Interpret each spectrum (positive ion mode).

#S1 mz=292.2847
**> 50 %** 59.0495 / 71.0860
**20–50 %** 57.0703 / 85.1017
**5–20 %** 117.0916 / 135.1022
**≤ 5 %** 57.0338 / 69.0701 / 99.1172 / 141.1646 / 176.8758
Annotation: Ion C16H38NO3+, likely [M+NH4]+ of C16H34O3; structure open. Retention 939 s. CE 35.
Peaks:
  m/z 135.1022 C6H15O3+ (C10H23N lost)
  m/z 117.0916 C6H13O2+ (C10H25NO lost)
  m/z 85.1017 C6H13+
  m/z 71.0860 C5H11+
  m/z 59.0495 C3H7O+
  m/z 57.0703 C4H9+

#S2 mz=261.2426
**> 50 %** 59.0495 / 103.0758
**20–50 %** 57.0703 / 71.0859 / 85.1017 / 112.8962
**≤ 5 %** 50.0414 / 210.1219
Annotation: Ion C15H33O3+, likely [M+H]+ of C15H32O3; structure open. Retention 940 s. CE 35.
Ranked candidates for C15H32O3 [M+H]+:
  0.45 1-[2-(2-methoxyethoxy)ethoxy]decane, CCCCCCCCCCOCCOCCOC
  0.55 not listed
Peaks:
  m/z 103.0758 C5H11O2+ (C10H22O lost)
  m/z 85.1017 C6H13+ (C9H20O3 lost)
  m/z 71.0859 C5H11+ (C10H22O3 lost)
  m/z 59.0495 C3H7O+
  m/z 57.0703 C4H9+

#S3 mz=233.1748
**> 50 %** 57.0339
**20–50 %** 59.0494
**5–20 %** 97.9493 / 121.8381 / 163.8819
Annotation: Ion formula C12H25O4+; adduct and structure open. Retention 940 s. CE 35.
Ranked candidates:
  0.05 Tetrapropylene glycol, CC(O)COC(C)COC(C)COC(C)CO as [M+H-H2O]+
  0.04 3-[3-(3-prop-2-enoxypropoxy)propoxy]propan-1-ol, C=CCOCCCOCCCOCCCO as [M+H]+
  0.03 CC=COC(C)COCC(C)OCC(C)O as [M+H]+ (in silico)
  0.88 not listed
Peaks:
  m/z 59.0494 C3H7O+ (C9H18O3 lost)
  m/z 57.0339 C3H5O+ (C9H20O3 lost)

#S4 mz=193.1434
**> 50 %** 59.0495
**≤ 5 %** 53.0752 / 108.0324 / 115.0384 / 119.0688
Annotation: Ion formula C9H21O4+; adduct and structure open. Retention 941 s. CE 35.
Ranked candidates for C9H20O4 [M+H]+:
  0.07 CC(CO)OCCCOCCCO (in silico)
  0.03 2-[2-(1-hydroxypropan-2-yloxy)propoxy]propan-1-ol, CC(CO)OCC(C)OC(C)CO
  0.03 1,1,3-triethoxypropan-2-ol, CCOCC(O)C(OCC)OCC (in silico)
  0.87 not listed
Peaks:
  m/z 59.0495 C3H7O+ (C6H14O3 lost)

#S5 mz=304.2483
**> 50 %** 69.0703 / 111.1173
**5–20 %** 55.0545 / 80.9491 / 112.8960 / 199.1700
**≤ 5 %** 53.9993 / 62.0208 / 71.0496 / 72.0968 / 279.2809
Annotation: Best structure, with high confidence: 2,2,4-Trimethyl-1,3-pentadienol diisobutyrate, CC(C)C(=O)OCC(C)(C)C(OC(=O)C(C)C)C(C)C (C16H30O4, [M+NH4]+). Likely class: Carboxylic acids and derivatives. Retention 941 s. CE 35.
Ranked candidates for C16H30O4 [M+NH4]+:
  0.90 2,2,4-Trimethyl-1,3-pentadienol diisobutyrate, CC(C)C(=O)OCC(C)(C)C(OC(=O)C(C)C)C(C)C
  0.10 not listed
Peaks:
  m/z 199.1700 C12H23O2+ (C4H11NO2 lost)
  m/z 111.1173 C8H15+ (C8H19NO4 lost)
  m/z 71.0496 C4H7O+ (*C(=O)C(C)C)
  m/z 69.0703 C5H9+
  m/z 55.0545 C4H7+

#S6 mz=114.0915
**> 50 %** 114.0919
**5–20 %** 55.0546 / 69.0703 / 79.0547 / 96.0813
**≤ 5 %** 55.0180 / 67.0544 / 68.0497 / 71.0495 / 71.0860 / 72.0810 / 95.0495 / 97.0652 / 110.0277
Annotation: Ion formula C6H12NO+; adduct and structure open. Retention 942 s. CE 35.
Peaks:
  m/z 114.0919 C6H12NO+ (precursor)
  m/z 97.0652 C6H9O+ (NH3 lost)
  m/z 96.0813 C6H10N+ (H2O lost)
  m/z 79.0547 C6H7+ (H2O + NH3 lost)
  m/z 72.0810 C4H10N+ (C2H2O lost)
  m/z 71.0860 C5H11+ (HNCO lost)
  m/z 71.0495 C4H7O+ (C2H5N lost)
  m/z 69.0703 C5H9+ (CH3NO lost)
  m/z 68.0497 C4H6N+ (C2H6O lost)
  m/z 67.0544 C5H7+ (CH5NO lost)
  m/z 55.0546 C4H7+ (C2H5NO lost)
  m/z 55.0180 C3H3O+ (C3H9N lost)

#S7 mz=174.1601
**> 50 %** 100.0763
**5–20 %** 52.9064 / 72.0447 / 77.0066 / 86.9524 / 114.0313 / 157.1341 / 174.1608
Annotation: Ion C8H20N3O+, likely [M+H]+ of C8H19N3O; structure open. Likely class: Carboxylic acids and derivatives. Retention 942 s. CE 35.
Ranked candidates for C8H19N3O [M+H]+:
  0.62 N-[3-(3-aminopropylamino)propyl]acetamide, CC(=O)NCCCNCCCN
  0.38 not listed
Peaks:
  m/z 174.1608 C8H20N3O+ (precursor)
  m/z 157.1341 C8H17N2O+ (NH3 lost)
  m/z 100.0763 C5H10NO+ (C3H10N2 lost)
  m/z 72.0447 C3H6NO+ (C5H14N2 lost)

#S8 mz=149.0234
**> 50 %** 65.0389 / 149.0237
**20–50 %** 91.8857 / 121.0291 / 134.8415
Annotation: Ion formula C8H5O3+; adduct and structure open. Retention 943 s. CE 35.
Peaks:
  m/z 149.0237 C8H5O3+ (precursor)
  m/z 121.0291 C7H5O2+ (CO lost)
  m/z 65.0389 C5H5+ (C3O3 lost)

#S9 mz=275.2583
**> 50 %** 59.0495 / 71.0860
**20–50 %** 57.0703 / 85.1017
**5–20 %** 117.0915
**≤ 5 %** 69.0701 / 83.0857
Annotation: Ion C16H35O3+, likely [M+H]+ of C16H34O3; structure open. Retention 944 s. CE 35.
Ranked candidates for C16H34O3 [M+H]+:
  0.11 1-(1-decoxypropan-2-yloxy)propan-2-ol, CCCCCCCCCCOCC(C)OCC(C)O
  0.08 CC(C)CCCC(C)CCOCC(C)OCC(C)O (in silico)
  0.81 not listed
Peaks:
  m/z 117.0915 C6H13O2+ (C10H22O lost)
  m/z 85.1017 C6H13+ (C10H22O3 lost)
  m/z 71.0860 C5H11+
  m/z 59.0495 C3H7O+
  m/z 57.0703 C4H9+

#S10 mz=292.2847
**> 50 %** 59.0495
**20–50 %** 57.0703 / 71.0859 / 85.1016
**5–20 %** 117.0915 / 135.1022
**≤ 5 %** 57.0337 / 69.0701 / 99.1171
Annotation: Ion C16H38NO3+, likely [M+NH4]+ of C16H34O3; structure open. Retention 944 s. CE 35.
Peaks:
  m/z 135.1022 C6H15O3+ (C10H23N lost)
  m/z 117.0915 C6H13O2+ (C10H25NO lost)
  m/z 85.1016 C6H13+
  m/z 71.0859 C5H11+
  m/z 69.0701 C5H9+
  m/z 59.0495 C3H7O+
  m/z 57.0703 C4H9+
  m/z 57.0337 C3H5O+

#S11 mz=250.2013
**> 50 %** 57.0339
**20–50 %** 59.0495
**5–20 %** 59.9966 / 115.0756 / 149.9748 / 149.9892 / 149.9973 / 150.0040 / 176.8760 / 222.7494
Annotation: Ion formula C12H28NO4+; adduct and structure open. Another ion of the same compound would help confirm this. Retention 945 s. CE 35.
Peaks:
  m/z 115.0756 C6H11O2+ (C6H17NO2 lost)
  m/z 59.0495 C3H7O+ (C9H21NO3 lost)
  m/z 57.0339 C3H5O+ (C9H23NO3 lost)

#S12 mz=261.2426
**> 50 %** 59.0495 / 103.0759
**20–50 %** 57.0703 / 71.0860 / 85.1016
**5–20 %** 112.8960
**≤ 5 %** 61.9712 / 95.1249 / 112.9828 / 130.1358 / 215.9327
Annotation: Ion C15H33O3+, likely [M+H]+ of C15H32O3; structure open. Likely class: Organooxygen compounds. Retention 945 s. CE 35.
Ranked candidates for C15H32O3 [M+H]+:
  0.45 1-[2-(2-methoxyethoxy)ethoxy]decane, CCCCCCCCCCOCCOCCOC
  0.55 not listed
Peaks:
  m/z 103.0759 C5H11O2+ (C10H22O lost)
  m/z 85.1016 C6H13+ (C9H20O3 lost)
  m/z 71.0860 C5H11+ (C10H22O3 lost)
  m/z 59.0495 C3H7O+
  m/z 57.0703 C4H9+

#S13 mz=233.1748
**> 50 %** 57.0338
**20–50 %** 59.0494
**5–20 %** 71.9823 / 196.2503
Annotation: Ion formula C12H25O4+; adduct and structure open. Retention 946 s. CE 35.
Ranked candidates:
  0.05 Tetrapropylene glycol, CC(O)COC(C)COC(C)COC(C)CO as [M+H-H2O]+
  0.04 CC=COC(C)COCC(C)OCC(C)O as [M+H]+ (in silico)
  0.04 3-[3-(3-prop-2-enoxypropoxy)propoxy]propan-1-ol, C=CCOCCCOCCCOCCCO as [M+H]+
  0.87 not listed
Peaks:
  m/z 59.0494 C3H7O+ (C9H18O3 lost)
  m/z 57.0338 C3H5O+ (C9H20O3 lost)

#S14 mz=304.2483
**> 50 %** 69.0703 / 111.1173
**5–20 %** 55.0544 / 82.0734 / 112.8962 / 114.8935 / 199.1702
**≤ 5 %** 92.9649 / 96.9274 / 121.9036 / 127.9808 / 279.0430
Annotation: Best structure, with high confidence: 2,2,4-Trimethyl-1,3-pentadienol diisobutyrate, CC(C)C(=O)OCC(C)(C)C(OC(=O)C(C)C)C(C)C (C16H30O4, [M+NH4]+). Retention 947 s. CE 35.
Ranked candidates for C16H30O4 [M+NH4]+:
  0.91 2,2,4-Trimethyl-1,3-pentadienol diisobutyrate, CC(C)C(=O)OCC(C)(C)C(OC(=O)C(C)C)C(C)C
  0.09 not listed
Peaks:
  m/z 199.1702 C12H23O2+ (C4H11NO2 lost)
  m/z 111.1173 C8H15+ (C8H19NO4 lost)
  m/z 69.0703 C5H9+
  m/z 55.0544 C4H7+

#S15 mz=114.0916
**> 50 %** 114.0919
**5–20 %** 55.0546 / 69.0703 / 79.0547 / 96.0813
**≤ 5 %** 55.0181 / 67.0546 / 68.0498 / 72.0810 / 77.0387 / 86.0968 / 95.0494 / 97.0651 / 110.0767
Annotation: Ion formula C6H12NO+; adduct and structure open. Retention 947 s. CE 35.
Peaks:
  m/z 114.0919 C6H12NO+ (precursor)
  m/z 97.0651 C6H9O+ (NH3 lost)
  m/z 96.0813 C6H10N+ (H2O lost)
  m/z 86.0968 C5H12N+ (CO lost)
  m/z 79.0547 C6H7+ (H2O + NH3 lost)
  m/z 72.0810 C4H10N+ (C2H2O lost)
  m/z 69.0703 C5H9+ (CH3NO lost)
  m/z 68.0498 C4H6N+ (C2H6O lost)
  m/z 67.0546 C5H7+ (CH5NO lost)
  m/z 55.0546 C4H7+ (C2H5NO lost)
  m/z 55.0181 C3H3O+ (C3H9N lost)

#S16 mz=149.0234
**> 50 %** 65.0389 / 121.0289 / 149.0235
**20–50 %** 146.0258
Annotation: Ion formula C8H5O3+; adduct and structure open. Retention 948 s. CE 35.
Peaks:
  m/z 149.0235 C8H5O3+ (precursor)
  m/z 121.0289 C7H5O2+ (CO lost)
  m/z 65.0389 C5H5+ (C3O3 lost)

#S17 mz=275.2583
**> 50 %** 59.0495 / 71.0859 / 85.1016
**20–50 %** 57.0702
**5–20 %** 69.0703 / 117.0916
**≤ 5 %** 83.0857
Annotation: Ion C16H35O3+, likely [M+H]+ of C16H34O3; structure open. Retention 949 s. CE 35.
Ranked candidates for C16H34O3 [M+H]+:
  0.11 1-(1-decoxypropan-2-yloxy)propan-2-ol, CCCCCCCCCCOCC(C)OCC(C)O
  0.08 CC(C)CCCC(C)CCOCC(C)OCC(C)O (in silico)
  0.81 not listed
Peaks:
  m/z 117.0916 C6H13O2+ (C10H22O lost)
  m/z 85.1016 C6H13+ (C10H22O3 lost)
  m/z 71.0859 C5H11+
  m/z 69.0703 C5H9+
  m/z 59.0495 C3H7O+
  m/z 57.0702 C4H9+

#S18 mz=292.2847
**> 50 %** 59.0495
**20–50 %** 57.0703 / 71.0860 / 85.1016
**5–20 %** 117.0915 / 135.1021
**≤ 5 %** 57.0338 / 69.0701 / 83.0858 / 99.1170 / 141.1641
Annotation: Ion C16H38NO3+, likely [M+NH4]+ of C16H34O3; structure open. Retention 949 s. CE 35.
Peaks:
  m/z 135.1021 C6H15O3+ (C10H23N lost)
  m/z 117.0915 C6H13O2+ (C10H25NO lost)
  m/z 85.1016 C6H13+
  m/z 71.0860 C5H11+
  m/z 59.0495 C3H7O+
  m/z 57.0703 C4H9+

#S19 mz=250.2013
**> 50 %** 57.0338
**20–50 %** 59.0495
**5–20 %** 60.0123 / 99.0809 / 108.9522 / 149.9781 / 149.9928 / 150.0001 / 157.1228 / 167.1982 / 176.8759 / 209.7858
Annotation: Ion formula C12H28NO4+; adduct and structure open. Another ion of the same compound would help confirm this. Retention 950 s. CE 35.
Peaks:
  m/z 157.1228 C9H17O2+ (C3H11NO2 lost)
  m/z 99.0809 C6H11O+ (C6H17NO3 lost)
  m/z 59.0495 C3H7O+ (C9H21NO3 lost)
  m/z 57.0338 C3H5O+ (C9H23NO3 lost)

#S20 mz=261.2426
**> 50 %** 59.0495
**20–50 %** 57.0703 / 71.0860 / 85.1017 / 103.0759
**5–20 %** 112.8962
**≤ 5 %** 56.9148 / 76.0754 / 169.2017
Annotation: Ion C15H33O3+, likely [M+H]+ of C15H32O3; structure open. Retention 951 s. CE 35.
Ranked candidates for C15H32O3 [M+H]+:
  0.45 1-[2-(2-methoxyethoxy)ethoxy]decane, CCCCCCCCCCOCCOCCOC
  0.55 not listed
Peaks:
  m/z 103.0759 C5H11O2+ (C10H22O lost)
  m/z 85.1017 C6H13+ (C9H20O3 lost)
  m/z 71.0860 C5H11+ (C10H22O3 lost)
  m/z 59.0495 C3H7O+
  m/z 57.0703 C4H9+

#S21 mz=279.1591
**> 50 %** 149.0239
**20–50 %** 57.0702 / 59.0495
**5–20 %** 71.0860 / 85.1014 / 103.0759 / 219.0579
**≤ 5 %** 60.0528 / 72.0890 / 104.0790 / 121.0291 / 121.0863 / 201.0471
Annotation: Ion C16H23O4+, likely [M+H]+ of C16H22O4; structure open. Likely class: Benzene and substituted derivatives. Retention 951 s. CE 35.
Ranked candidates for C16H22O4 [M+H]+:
  0.30 Dibutyl phthalate, CCCCOC(=O)c1ccccc1C(=O)OCCCC
  0.06 MEHP, CCCCC(CC)COC(=O)c1ccccc1C(=O)O
  0.06 Diisobutyl phthalate, CC(C)COC(=O)c1ccccc1C(=O)OCC(C)C
  0.03 Octyl hydrogen phthalate, CCCCCCCCOC(=O)c1ccccc1C(=O)O
  0.55 not listed
Peaks:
  m/z 149.0239 C8H5O3+ (C8H18O lost)
  m/z 103.0759 C5H11O2+ (C11H12O2 lost)
  m/z 85.1014 C6H13+ (C10H10O4 lost)
  m/z 71.0860 C5H11+
  m/z 59.0495 C3H7O+
  m/z 57.0702 C4H9+

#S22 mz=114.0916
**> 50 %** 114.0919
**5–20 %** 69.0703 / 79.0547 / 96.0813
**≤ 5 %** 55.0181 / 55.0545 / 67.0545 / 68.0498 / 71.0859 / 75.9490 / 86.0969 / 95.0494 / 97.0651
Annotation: Ion formula C6H12NO+; adduct and structure open. Retention 952 s. CE 35.
Peaks:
  m/z 114.0919 C6H12NO+ (precursor)
  m/z 97.0651 C6H9O+ (NH3 lost)
  m/z 96.0813 C6H10N+ (H2O lost)
  m/z 86.0969 C5H12N+ (CO lost)
  m/z 79.0547 C6H7+ (H2O + NH3 lost)
  m/z 71.0859 C5H11+ (HNCO lost)
  m/z 69.0703 C5H9+ (CH3NO lost)
  m/z 68.0498 C4H6N+ (C2H6O lost)
  m/z 67.0545 C5H7+ (CH5NO lost)
  m/z 55.0545 C4H7+ (C2H5NO lost)
  m/z 55.0181 C3H3O+ (C3H9N lost)

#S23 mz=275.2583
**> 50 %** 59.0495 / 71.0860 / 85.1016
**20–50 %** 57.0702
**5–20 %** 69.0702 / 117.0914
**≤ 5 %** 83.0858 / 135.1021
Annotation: Ion C16H35O3+, likely [M+H]+ of C16H34O3; structure open. Retention 954 s. CE 35.
Ranked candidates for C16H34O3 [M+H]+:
  0.11 1-(1-decoxypropan-2-yloxy)propan-2-ol, CCCCCCCCCCOCC(C)OCC(C)O
  0.08 CC(C)CCCC(C)CCOCC(C)OCC(C)O (in silico)
  0.81 not listed
Peaks:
  m/z 117.0914 C6H13O2+ (C10H22O lost)
  m/z 85.1016 C6H13+ (C10H22O3 lost)
  m/z 71.0860 C5H11+
  m/z 69.0702 C5H9+
  m/z 59.0495 C3H7O+
  m/z 57.0702 C4H9+

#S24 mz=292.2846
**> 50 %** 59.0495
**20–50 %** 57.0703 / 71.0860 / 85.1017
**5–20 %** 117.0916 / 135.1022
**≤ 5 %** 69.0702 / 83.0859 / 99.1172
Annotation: Ion C16H38NO3+, likely [M+NH4]+ of C16H34O3; structure open. Retention 955 s. CE 35.
Peaks:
  m/z 135.1022 C6H15O3+ (C10H23N lost)
  m/z 117.0916 C6H13O2+ (C10H25NO lost)
  m/z 85.1017 C6H13+
  m/z 71.0860 C5H11+
  m/z 59.0495 C3H7O+
  m/z 57.0703 C4H9+

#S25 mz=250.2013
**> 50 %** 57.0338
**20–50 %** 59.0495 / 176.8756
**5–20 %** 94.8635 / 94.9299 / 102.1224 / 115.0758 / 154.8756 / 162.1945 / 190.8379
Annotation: Ion formula C12H28NO4+; adduct and structure open. Another ion of the same compound would help confirm this. Retention 956 s. CE 35.
Peaks:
  m/z 115.0758 C6H11O2+ (C6H17NO2 lost)
  m/z 59.0495 C3H7O+ (C9H21NO3 lost)
  m/z 57.0338 C3H5O+ (C9H23NO3 lost)

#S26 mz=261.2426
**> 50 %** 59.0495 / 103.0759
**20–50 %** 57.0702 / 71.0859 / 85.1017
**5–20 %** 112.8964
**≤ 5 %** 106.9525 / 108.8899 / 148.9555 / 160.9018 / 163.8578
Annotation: Ion C15H33O3+, likely [M+H]+ of C15H32O3; structure open. Retention 956 s. CE 35.
Ranked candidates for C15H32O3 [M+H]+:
  0.45 1-[2-(2-methoxyethoxy)ethoxy]decane, CCCCCCCCCCOCCOCCOC
  0.55 not listed
Peaks:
  m/z 103.0759 C5H11O2+ (C10H22O lost)
  m/z 85.1017 C6H13+ (C9H20O3 lost)
  m/z 71.0859 C5H11+ (C10H22O3 lost)
  m/z 59.0495 C3H7O+
  m/z 57.0702 C4H9+

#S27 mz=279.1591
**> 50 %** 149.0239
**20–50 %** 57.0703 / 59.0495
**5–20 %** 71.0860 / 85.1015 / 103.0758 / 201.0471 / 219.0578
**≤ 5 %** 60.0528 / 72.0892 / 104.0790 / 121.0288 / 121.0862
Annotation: Ion formula C16H23O4+; adduct and structure open. Likely class: Benzene and substituted derivatives. Retention 957 s. CE 35.
Ranked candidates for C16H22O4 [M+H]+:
  0.30 Dibutyl phthalate, CCCCOC(=O)c1ccccc1C(=O)OCCCC
  0.07 Octyl hydrogen phthalate, CCCCCCCCOC(=O)c1ccccc1C(=O)O
  0.07 Diisobutyl phthalate, CC(C)COC(=O)c1ccccc1C(=O)OCC(C)C
  0.56 not listed
Peaks:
  m/z 149.0239 C8H5O3+ (C8H18O lost)
  m/z 121.0288 C7H5O2+ (C9H18O2 lost)
  m/z 103.0758 C5H11O2+ (C11H12O2 lost)
  m/z 85.1015 C6H13+ (C10H10O4 lost)
  m/z 71.0860 C5H11+
  m/z 59.0495 C3H7O+
  m/z 57.0703 C4H9+

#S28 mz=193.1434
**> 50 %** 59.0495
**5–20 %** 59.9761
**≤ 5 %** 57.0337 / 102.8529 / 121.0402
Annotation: Ion formula C9H21O4+; adduct and structure open. Retention 957 s. CE 35.
Ranked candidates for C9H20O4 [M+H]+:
  0.28 2-[2-(2-hydroxypropoxy)propoxy]propan-1-ol, CC(O)COC(C)COC(C)CO
  0.11 3-[3-(3-hydroxypropoxy)propoxy]propan-1-ol, OCCCOCCCOCCCO
  0.04 CC(CO)OCCCOCCCO (in silico)
  0.57 not listed
Peaks:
  m/z 59.0495 C3H7O+ (C6H14O3 lost)

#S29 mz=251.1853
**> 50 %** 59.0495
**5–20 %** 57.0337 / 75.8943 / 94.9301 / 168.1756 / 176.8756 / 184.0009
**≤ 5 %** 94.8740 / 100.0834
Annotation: Ion formula C12H27O5+; adduct and structure open. Another ion of the same compound would help confirm this. Retention 957 s. CE 35.
Peaks:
  m/z 59.0495 C3H7O+ (C9H20O4 lost)
  m/z 57.0337 C3H5O+ (C9H22O4 lost)

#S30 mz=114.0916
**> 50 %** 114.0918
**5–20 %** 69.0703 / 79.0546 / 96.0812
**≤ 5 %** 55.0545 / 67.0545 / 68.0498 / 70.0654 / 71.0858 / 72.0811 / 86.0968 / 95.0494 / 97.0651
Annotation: Ion formula C6H12NO+; adduct and structure open. Retention 958 s. CE 35.
Peaks:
  m/z 114.0918 C6H12NO+ (precursor)
  m/z 97.0651 C6H9O+ (NH3 lost)
  m/z 96.0812 C6H10N+ (H2O lost)
  m/z 86.0968 C5H12N+ (CO lost)
  m/z 79.0546 C6H7+ (H2O + NH3 lost)
  m/z 72.0811 C4H10N+ (C2H2O lost)
  m/z 71.0858 C5H11+ (HNCO lost)
  m/z 70.0654 C4H8N+ (C2H4O lost)
  m/z 69.0703 C5H9+ (CH3NO lost)
  m/z 68.0498 C4H6N+ (C2H6O lost)
  m/z 67.0545 C5H7+ (CH5NO lost)
  m/z 55.0545 C4H7+ (C2H5NO lost)

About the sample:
Species: Vibrio cholerae
Instrument: Thermo Fusion Orbitrap
Strain: N16961 background
Method: hilic pos
Material: bacterial cells
Sample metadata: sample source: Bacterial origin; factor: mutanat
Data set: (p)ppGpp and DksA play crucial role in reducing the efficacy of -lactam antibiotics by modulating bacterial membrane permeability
